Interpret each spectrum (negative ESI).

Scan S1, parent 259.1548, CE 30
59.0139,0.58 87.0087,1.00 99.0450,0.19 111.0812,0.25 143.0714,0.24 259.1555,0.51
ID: The ion is C13H23O5-. (p = 1.00). Elutes at 8.9 min.
Fragment ions: m/z 59.0139 C2H3O2- | m/z 87.0087 C3H3O3- (C10H20O2 lost) | m/z 99.0450 C5H7O2- (C8H16O3 lost) | m/z 111.0812 C7H11O- (C6H12O4 lost) | m/z 143.0714 C7H11O3- (C6H12O2 lost) | m/z 259.1555 precursor

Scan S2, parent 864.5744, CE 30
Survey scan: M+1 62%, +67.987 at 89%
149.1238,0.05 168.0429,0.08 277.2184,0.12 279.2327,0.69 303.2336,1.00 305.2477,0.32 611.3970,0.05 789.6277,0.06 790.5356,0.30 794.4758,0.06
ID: Lipid: PC 18:2_20:4 (C46H80NO8P, [M+CH3COO]-). Chain lengths come from the fragments; sn-positions and double-bond positions are open. Elutes at 8.9 min.
Fragment ions: m/z 168.0429 C4H11NO4P- | m/z 279.2327 C18H31O2- | m/z 303.2336 C20H31O2- | m/z 305.2477 C20H33O2- | m/z 611.3970 C37H55O7-

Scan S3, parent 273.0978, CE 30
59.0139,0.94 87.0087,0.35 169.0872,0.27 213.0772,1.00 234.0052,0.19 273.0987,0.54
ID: The ion is C12H17O7-. (p = 0.99). Elutes at 9.0 min.
Fragment ions: m/z 59.0139 C2H3O2- | m/z 87.0087 C3H3O3- (C9H14O4 lost) | m/z 169.0872 C9H13O3- (C3H4O4 lost) | m/z 213.0772 C10H13O5- (C2H4O2 lost) | m/z 273.0987 precursor

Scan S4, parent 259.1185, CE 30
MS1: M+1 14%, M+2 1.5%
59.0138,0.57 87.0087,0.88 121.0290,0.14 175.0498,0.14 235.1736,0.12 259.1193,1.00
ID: The ion is C12H19O6-. (p = 0.90). Elutes at 9.0 min.
Fragment ions: m/z 59.0138 C2H3O2- | m/z 87.0087 C3H3O3- (C9H16O3 lost) | m/z 121.0290 C7H5O2- (C5H14O4 lost) | m/z 259.1193 precursor

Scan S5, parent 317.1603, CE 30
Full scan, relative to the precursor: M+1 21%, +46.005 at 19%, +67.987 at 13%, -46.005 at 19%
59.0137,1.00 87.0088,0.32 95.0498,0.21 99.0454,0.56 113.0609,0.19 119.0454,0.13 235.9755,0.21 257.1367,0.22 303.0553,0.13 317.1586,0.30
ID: The ion is C15H25O7-. (p = 0.92). Elutes at 8.9 min.
Fragment ions: m/z 59.0137 C2H3O2- | m/z 87.0088 C3H3O3- | m/z 95.0498 C6H7O- | m/z 99.0454 C5H7O2- | m/z 113.0609 C6H9O2- | m/z 317.1586 precursor

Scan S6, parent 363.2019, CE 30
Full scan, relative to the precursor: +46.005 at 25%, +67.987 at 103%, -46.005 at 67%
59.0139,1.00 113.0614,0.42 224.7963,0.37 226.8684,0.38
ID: The ion is C17H31O8-. (p = 0.90). Elutes at 9.0 min.
Fragment ions: m/z 59.0139 C2H3O2- | m/z 113.0614 C6H9O2-

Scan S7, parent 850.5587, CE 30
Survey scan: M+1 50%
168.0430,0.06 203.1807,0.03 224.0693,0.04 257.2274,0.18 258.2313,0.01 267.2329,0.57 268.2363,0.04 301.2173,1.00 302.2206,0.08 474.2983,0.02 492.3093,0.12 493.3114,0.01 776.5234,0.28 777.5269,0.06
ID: Head-group and chain ions give phosphatidylcholine: PC 17:1_20:5, C45H78NO8P, [M+CH3COO]-. Elutes at 8.9 min.
Fragment ions: m/z 168.0430 C4H11NO4P- | m/z 224.0693 C7H15NO5P- | m/z 257.2274 C19H29- | m/z 267.2329 C17H31O2- | m/z 301.2173 C20H29O2- | m/z 492.3093 C24H47NO7P- | m/z 776.5234 C44H75NO8P- (C3H6O2 lost)

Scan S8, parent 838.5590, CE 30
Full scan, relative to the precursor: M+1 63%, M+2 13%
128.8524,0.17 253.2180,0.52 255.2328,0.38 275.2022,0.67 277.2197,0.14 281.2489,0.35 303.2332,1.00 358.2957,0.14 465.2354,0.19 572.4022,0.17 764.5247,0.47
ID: phosphatidylcholine; PC 36:5; C44H78NO8P; [M+CH3COO]-. Elutes at 9.0 min.
Fragment ions: m/z 253.2180 C16H29O2- | m/z 255.2328 C16H31O2- | m/z 275.2022 C18H27O2- | m/z 281.2489 C18H33O2- | m/z 303.2332 C20H31O2- | m/z 358.2957 C20H40NO4- | m/z 764.5247 C43H75NO8P- (C3H6O2 lost)

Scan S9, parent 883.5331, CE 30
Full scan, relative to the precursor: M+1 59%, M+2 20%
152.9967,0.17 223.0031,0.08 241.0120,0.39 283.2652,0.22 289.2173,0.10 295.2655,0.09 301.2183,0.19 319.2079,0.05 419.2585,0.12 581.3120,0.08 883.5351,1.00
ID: [M-H]- of PI 38:5, C47H81O13P (rule-based lipid annotation). Elutes at 9.0 min.
Fragment ions: m/z 152.9967 C3H6O5P- | m/z 241.0120 C6H10O8P- | m/z 283.2652 C18H35O2- | m/z 289.2173 C19H29O2- | m/z 419.2585 C28H35O3- | m/z 883.5351 precursor

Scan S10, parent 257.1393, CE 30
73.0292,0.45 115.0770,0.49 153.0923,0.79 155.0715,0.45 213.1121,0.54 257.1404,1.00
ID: The ion is C13H21O5-. (p = 0.93). Elutes at 9.0 min.
Fragment ions: m/z 73.0292 C3H5O2- (C10H16O3 lost) | m/z 115.0770 C6H11O2- (C7H10O3 lost) | m/z 153.0923 C9H13O2- (C4H8O3 lost) | m/z 155.0715 C8H11O3- (C5H10O2 lost) | m/z 257.1404 precursor
Candidates for C13H22O5 [M-H]-, with the chance of each: 7% CC1=CC(=O)CC(C)(C)C1(O)C(O)C(O)C(C)O | 5% oxiran-2-ylmethyl 4,9-dihydroxy-2-methylnon-2-enoate, CC(=CC(O)CCCCCO)C(=O)OCC1CO1 | 88% none of these

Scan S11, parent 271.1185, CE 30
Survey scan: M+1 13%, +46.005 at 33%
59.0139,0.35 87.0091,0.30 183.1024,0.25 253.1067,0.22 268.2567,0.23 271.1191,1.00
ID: Ion formula probably C13H19O6-. (p = 0.85). Elutes at 9.0 min.
Fragment ions: m/z 59.0139 C2H3O2- | m/z 87.0091 C3H3O3- (C10H16O3 lost) | m/z 183.1024 C10H15O3- (C3H4O3 lost) | m/z 271.1191 precursor

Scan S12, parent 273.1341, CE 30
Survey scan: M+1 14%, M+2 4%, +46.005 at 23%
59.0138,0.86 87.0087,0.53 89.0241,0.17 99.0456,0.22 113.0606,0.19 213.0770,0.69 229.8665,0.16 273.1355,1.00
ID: The ion is C13H21O6-. (p = 1.00). Elutes at 8.9 min.
Fragment ions: m/z 59.0138 C2H3O2- | m/z 87.0087 C3H3O3- (C10H18O3 lost) | m/z 89.0241 C3H5O3- (C10H16O3 lost) | m/z 99.0456 C5H7O2- (C8H14O4 lost) | m/z 113.0606 C6H9O2- (C7H12O4 lost) | m/z 213.0770 C10H13O5- (C3H8O lost) | m/z 273.1355 precursor

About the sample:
Sample origin: Caenorhabditis elegans
MS platform: Thermo Orbitrap ID-X Tribrid
Preparation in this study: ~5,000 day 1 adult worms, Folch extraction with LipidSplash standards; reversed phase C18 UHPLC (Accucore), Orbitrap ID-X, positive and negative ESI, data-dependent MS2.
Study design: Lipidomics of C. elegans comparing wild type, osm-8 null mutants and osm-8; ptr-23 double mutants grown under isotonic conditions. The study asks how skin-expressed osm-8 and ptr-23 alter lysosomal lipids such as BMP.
Time: day 1 adult
Genotype: osm-8(dr170) mutant
Method: negative mode lipidomics, C18
Medium: NGM plates with OP50, 51 mM NaCl
Material: whole worms (day 1 adults)
Data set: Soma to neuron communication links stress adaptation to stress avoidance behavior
